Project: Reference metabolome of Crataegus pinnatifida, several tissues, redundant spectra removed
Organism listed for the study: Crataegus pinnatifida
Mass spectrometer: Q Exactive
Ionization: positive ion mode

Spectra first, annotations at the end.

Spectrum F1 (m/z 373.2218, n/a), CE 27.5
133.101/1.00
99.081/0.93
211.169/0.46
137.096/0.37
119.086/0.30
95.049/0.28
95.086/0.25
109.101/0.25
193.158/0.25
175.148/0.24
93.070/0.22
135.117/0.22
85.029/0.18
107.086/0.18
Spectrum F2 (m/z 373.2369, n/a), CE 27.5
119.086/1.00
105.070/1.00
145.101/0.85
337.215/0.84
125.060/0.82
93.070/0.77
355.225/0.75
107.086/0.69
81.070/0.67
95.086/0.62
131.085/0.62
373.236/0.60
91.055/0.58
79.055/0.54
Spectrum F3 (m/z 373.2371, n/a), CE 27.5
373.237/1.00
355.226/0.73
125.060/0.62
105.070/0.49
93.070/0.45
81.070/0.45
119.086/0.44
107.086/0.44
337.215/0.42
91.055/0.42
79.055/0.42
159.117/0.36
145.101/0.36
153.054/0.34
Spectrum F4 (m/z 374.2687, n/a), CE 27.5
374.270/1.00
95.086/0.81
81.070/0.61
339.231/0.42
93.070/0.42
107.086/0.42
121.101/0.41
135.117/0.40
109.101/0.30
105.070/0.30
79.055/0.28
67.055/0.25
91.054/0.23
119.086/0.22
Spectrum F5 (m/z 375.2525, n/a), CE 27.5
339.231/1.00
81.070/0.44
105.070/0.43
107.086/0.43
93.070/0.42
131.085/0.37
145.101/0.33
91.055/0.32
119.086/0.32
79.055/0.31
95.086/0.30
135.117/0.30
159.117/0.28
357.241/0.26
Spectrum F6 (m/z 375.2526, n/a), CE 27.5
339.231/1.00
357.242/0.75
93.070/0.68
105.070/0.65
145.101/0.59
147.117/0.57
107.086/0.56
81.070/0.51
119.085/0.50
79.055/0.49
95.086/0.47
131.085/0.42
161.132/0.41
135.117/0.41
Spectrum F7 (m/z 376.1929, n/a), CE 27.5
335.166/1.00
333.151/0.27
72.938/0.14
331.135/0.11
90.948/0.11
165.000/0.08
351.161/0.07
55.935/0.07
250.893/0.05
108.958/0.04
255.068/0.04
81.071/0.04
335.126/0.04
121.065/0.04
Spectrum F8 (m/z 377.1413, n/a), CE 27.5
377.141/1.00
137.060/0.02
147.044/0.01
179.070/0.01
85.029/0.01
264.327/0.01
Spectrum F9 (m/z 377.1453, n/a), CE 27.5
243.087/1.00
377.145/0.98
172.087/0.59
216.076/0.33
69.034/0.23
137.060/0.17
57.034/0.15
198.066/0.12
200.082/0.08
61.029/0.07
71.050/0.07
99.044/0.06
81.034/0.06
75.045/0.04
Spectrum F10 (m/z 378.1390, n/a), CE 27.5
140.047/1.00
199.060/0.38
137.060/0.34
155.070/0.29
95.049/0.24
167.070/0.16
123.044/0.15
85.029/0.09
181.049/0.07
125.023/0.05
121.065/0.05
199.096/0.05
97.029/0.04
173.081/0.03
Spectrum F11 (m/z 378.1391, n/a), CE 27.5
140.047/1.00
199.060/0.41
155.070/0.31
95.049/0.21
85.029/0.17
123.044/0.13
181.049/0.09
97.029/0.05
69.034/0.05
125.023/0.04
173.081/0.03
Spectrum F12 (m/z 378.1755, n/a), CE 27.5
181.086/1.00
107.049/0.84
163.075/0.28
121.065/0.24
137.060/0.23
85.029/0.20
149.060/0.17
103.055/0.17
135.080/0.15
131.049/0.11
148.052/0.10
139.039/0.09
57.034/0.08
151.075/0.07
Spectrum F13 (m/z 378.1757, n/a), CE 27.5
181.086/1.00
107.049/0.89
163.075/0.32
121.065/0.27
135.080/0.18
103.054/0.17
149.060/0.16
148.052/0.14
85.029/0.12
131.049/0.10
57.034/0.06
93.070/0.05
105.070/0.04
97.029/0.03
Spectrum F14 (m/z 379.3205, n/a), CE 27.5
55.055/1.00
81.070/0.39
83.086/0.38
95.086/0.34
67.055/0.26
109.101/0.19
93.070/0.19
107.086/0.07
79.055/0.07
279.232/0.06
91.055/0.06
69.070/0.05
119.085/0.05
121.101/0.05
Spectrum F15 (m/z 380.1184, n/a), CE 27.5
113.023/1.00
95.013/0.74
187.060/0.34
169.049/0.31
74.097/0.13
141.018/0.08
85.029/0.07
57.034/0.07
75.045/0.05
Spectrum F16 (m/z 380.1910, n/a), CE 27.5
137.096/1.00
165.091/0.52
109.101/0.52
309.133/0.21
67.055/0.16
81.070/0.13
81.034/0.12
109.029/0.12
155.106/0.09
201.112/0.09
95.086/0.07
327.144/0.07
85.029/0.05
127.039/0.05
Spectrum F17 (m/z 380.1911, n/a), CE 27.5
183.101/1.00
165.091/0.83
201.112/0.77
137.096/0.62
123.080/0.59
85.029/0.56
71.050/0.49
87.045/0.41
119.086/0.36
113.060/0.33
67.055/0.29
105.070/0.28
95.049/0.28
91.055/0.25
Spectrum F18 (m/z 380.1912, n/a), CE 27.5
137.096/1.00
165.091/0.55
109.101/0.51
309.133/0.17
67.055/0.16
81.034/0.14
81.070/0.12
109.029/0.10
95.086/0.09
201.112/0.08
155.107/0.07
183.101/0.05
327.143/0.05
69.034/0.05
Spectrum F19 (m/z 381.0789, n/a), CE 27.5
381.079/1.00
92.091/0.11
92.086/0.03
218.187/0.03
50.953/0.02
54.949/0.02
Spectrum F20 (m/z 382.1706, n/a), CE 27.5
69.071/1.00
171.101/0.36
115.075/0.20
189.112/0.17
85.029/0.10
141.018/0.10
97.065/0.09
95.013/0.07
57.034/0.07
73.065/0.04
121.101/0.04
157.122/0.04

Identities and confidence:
F1 (373.2218): C19H33O7+; most likely C19H32O7 as [M+H]+. No structure assigned.
Peak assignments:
- 85.029 C4H5O2+
- 93.070 C7H9+
- 95.049 C6H7O+
- 95.086 C7H11+
- 99.081 C6H11O+
- 107.086 C8H11+
- 109.101 C8H13+
- 119.086 C9H11+
- 133.101 C10H13+
- 135.117 C10H15+
- 137.096 C9H13O+
- 175.148 C13H19+
- 193.158 C13H21O+
- 211.169 C13H23O2+
F2 (373.2369): The ion is C23H33O4+. Estimated probability 1.00.
Peak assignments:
- 79.055 C6H7+
- 81.070 C6H9+
- 91.055 C7H7+
- 93.070 C7H9+
- 95.086 C7H11+
- 105.070 C8H9+
- 107.086 C8H11+
- 119.086 C9H11+
- 125.060 C7H9O2+
- 131.085 C10H11+
- 145.101 C11H13+
- 373.236 C23H33O4+ (precursor)
F3 (373.2371): The ion is C23H33O4+. Class: Steroids and steroid derivatives. Estimated probability 1.00.
Peak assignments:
- 79.055 C6H7+
- 81.070 C6H9+
- 91.055 C7H7+
- 93.070 C7H9+
- 105.070 C8H9+
- 107.086 C8H11+
- 119.086 C9H11+
- 125.060 C7H9O2+
- 145.101 C11H13+
- 153.054 C8H9O3+
- 159.117 C12H15+
- 337.215 C23H29O2+ (2 H2O lost)
- 355.226 C23H31O3+ (H2O lost)
- 373.237 C23H33O4+ (precursor)
F4 (374.2687): The ion is C23H36NO3+. Estimated probability 0.99.
Peak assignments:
- 67.055 C5H7+
- 79.055 C6H7+
- 81.070 C6H9+
- 91.054 C7H7+
- 93.070 C7H9+
- 95.086 C7H11+
- 105.070 C8H9+
- 107.086 C8H11+
- 109.101 C8H13+
- 119.086 C9H11+
- 121.101 C9H13+
- 135.117 C10H15+
- 339.231 C23H31O2+ (H2O + NH3 lost)
- 374.270 C23H36NO3+ (precursor)
F5 (375.2525): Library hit: Digitoxigenin; C23H34O4; [M+H]+; CC12CCC(O)CC1CCC1C2CCC2(C)C(C3=CC(=O)OC3)CCC12O. (Lipids and lipid-like molecules > Steroids and steroid derivatives).
Peak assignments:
- 79.055 C6H7+
- 81.070 C6H9+
- 91.055 C7H7+
- 93.070 C7H9+
- 95.086 C7H11+
- 105.070 C8H9+
- 107.086 C8H11+
- 119.086 C9H11+
- 131.085 C10H11+
- 135.117 C10H15+
- 145.101 C11H13+
- 159.117 C12H15+
- 339.231 C23H31O2+ (2 H2O lost)
F6 (375.2526): C23H34O4, [M+H]+: Digitoxigenin or an isomer (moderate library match). CC12CCC(O)CC1CCC1C2CCC2(C)C(C3=CC(=O)OC3)CCC12O. Class: Steroids and steroid derivatives.
Peak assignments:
- 79.055 C6H7+
- 81.070 C6H9+
- 93.070 C7H9+
- 95.086 C7H11+
- 105.070 C8H9+
- 107.086 C8H11+
- 119.085 C9H11+
- 131.085 C10H11+
- 135.117 C10H15+
- 145.101 C11H13+
- 147.117 C11H15+
- 161.132 C12H17+
- 339.231 C23H31O2+ (2 H2O lost)
- 357.242 C23H33O3+ (H2O lost)
F7 (376.1929): No annotation.
F8 (377.1413): Unassigned.
F9 (377.1453): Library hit: Riboflavin; C17H20N4O6; [M+H]+; Cc1cc2nc3c(=O)[nH]c(=O)nc-3n(CC(O)C(O)C(O)CO)c2cc1C. Class: Organoheterocyclic compounds > Pteridines and derivatives.
Peak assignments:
- 57.034 C3H5O+
- 61.029 C2H5O2+
- 69.034 C4H5O+
- 71.050 C4H7O+
- 75.045 C3H7O2+
- 81.034 C5H5O+
- 99.044 C5H7O2+
- 172.087 C10H10N3+
- 198.066 C11H8N3O+
- 200.082 C11H10N3O+
- 216.076 C11H10N3O2+
- 377.145 C17H21N4O6+ (precursor)
F10 (378.1390): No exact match. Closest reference: 1-O-(3,4,5-Trimethoxybenzoyl)-b-D-glucopyranoside, COc1cc(C(=O)OC2OC(CO)C(O)C(O)C2O)cc(OC)c1OC ([M+NH4]+ 392.1551), shifted by -14.0157 (-CH2). Formula C15H20O10, [M+NH4]+. The scaffold is a hypothesis.
Peak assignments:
- 85.029 C4H5O2+
- 95.049 C6H7O+
- 97.029 C5H5O2+
- 123.044 C7H7O2+
- 125.023 C6H5O3+
- 137.060 C8H9O2+
- 140.047 C7H8O3+•
- 155.070 C8H11O3+
- 167.070 C9H11O3+
- 181.049 C9H9O4+
- 199.060 C9H11O5+
F11 (378.1391): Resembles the [M+NH4]+ spectrum of 1-O-(3,4,5-Trimethoxybenzoyl)-b-D-glucopyranoside (COc1cc(C(=O)OC2OC(CO)C(O)C(O)C2O)cc(OC)c1OC, m/z 392.1551); the precursor differs by -CH2. That gives C15H20O10 ([M+NH4]+). Reads as one CH2 fewer (demethylated form or lower homolog). The scaffold is a hypothesis.
Peak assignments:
- 85.029 C4H5O2+
- 95.049 C6H7O+
- 97.029 C5H5O2+
- 123.044 C7H7O2+
- 125.023 C6H5O3+
- 140.047 C7H8O3+•
- 155.070 C8H11O3+
- 181.049 C9H9O4+
- 199.060 C9H11O5+
F12 (378.1755): C16H28NO9+; most likely C16H24O9 as [M+NH4]+. No structure assigned.
Peak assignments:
- 57.034 C3H5O+
- 85.029 C4H5O2+
- 103.055 C8H7+
- 107.049 C7H7O+
- 121.065 C8H9O+
- 131.049 C9H7O+
- 135.080 C9H11O+
- 137.060 C8H9O2+
- 139.039 C7H7O3+
- 148.052 C9H8O2+•
- 149.060 C9H9O2+
- 151.075 C9H11O2+
- 163.075 C10H11O2+
- 181.086 C10H13O3+
F13 (378.1757): C16H28NO9+; most likely C16H24O9 as [M+NH4]+. No structure assigned.
Peak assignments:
- 57.034 C3H5O+
- 85.029 C4H5O2+
- 93.070 C7H9+
- 103.054 C8H7+
- 105.070 C8H9+
- 107.049 C7H7O+
- 121.065 C8H9O+
- 131.049 C9H7O+
- 135.080 C9H11O+
- 148.052 C9H8O2+•
- 149.060 C9H9O2+
- 163.075 C10H11O2+
- 181.086 C10H13O3+
F14 (379.3205): The ion is C24H43O3+. Estimated probability 0.99.
Peak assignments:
- 55.055 C4H7+
- 67.055 C5H7+
- 69.070 C5H9+
- 79.055 C6H7+
- 81.070 C6H9+
- 83.086 C6H11+
- 91.055 C7H7+
- 93.070 C7H9+
- 95.086 C7H11+
- 107.086 C8H11+
- 109.101 C8H13+
- 119.085 C9H11+
- 121.101 C9H13+
- 279.232 C18H31O2+
F15 (380.1184): The ion is C14H22NO11+. Class: Organooxygen compounds.
Peak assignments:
- 57.034 C3H5O+
- 75.045 C3H7O2+
- 85.029 C4H5O2+
- 95.013 C5H3O2+
- 113.023 C5H5O3+
- 141.018 C6H5O4+
- 169.049 C8H9O4+
- 187.060 C8H11O5+
F16 (380.1910): C16H30NO9+; most likely C16H26O9 as [M+NH4]+. No structure assigned.
Peak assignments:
- 67.055 C5H7+
- 81.034 C5H5O+
- 81.070 C6H9+
- 85.029 C4H5O2+
- 95.086 C7H11+
- 109.029 C6H5O2+
- 109.101 C8H13+
- 127.039 C6H7O3+
- 137.096 C9H13O+
- 155.106 C9H15O2+
- 165.091 C10H13O2+
- 201.112 C10H17O4+
- 309.133 C16H21O6+ (H9NO3 lost)
- 327.144 C16H23O7+ (2 H2O + NH3 lost)
F17 (380.1911): Level 3: related to the [M+NH4]+ ion of 12:4+3O fatty acyl hexoside, O=C(O)CC1CCC(=O)C1CC=CCCOC1OC(CO)C(O)C(O)C1O, with -C2H2 (-26.0157 Da). That gives C16H26O9 ([M+NH4]+). The link is tentative.
Peak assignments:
- 67.055 C5H7+
- 71.050 C4H7O+
- 85.029 C4H5O2+
- 91.055 C7H7+
- 95.049 C6H7O+
- 105.070 C8H9+
- 119.086 C9H11+
- 123.080 C8H11O+
- 137.096 C9H13O+
- 165.091 C10H13O2+
- 183.101 C10H15O3+
- 201.112 C10H17O4+
F18 (380.1912): C16H30NO9+; most likely C16H26O9 as [M+NH4]+. No structure assigned.
Peak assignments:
- 67.055 C5H7+
- 69.034 C4H5O+
- 81.034 C5H5O+
- 81.070 C6H9+
- 95.086 C7H11+
- 109.029 C6H5O2+
- 109.101 C8H13+
- 137.096 C9H13O+
- 155.107 C9H15O2+
- 165.091 C10H13O2+
- 183.101 C10H15O3+
- 201.112 C10H17O4+
- 309.133 C16H21O6+ (H9NO3 lost)
F19 (381.0789): Unknown.
F20 (382.1706): C15H28NO10+; most likely C15H24O10 as [M+NH4]+. No structure assigned. Estimated probability 0.98.
Peak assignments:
- 57.034 C3H5O+
- 69.071 C5H9+
- 73.065 C4H9O+
- 85.029 C4H5O2+
- 95.013 C5H3O2+
- 97.065 C6H9O+
- 115.075 C6H11O2+
- 141.018 C6H5O4+
- 171.101 C9H15O3+
- 189.112 C9H17O4+
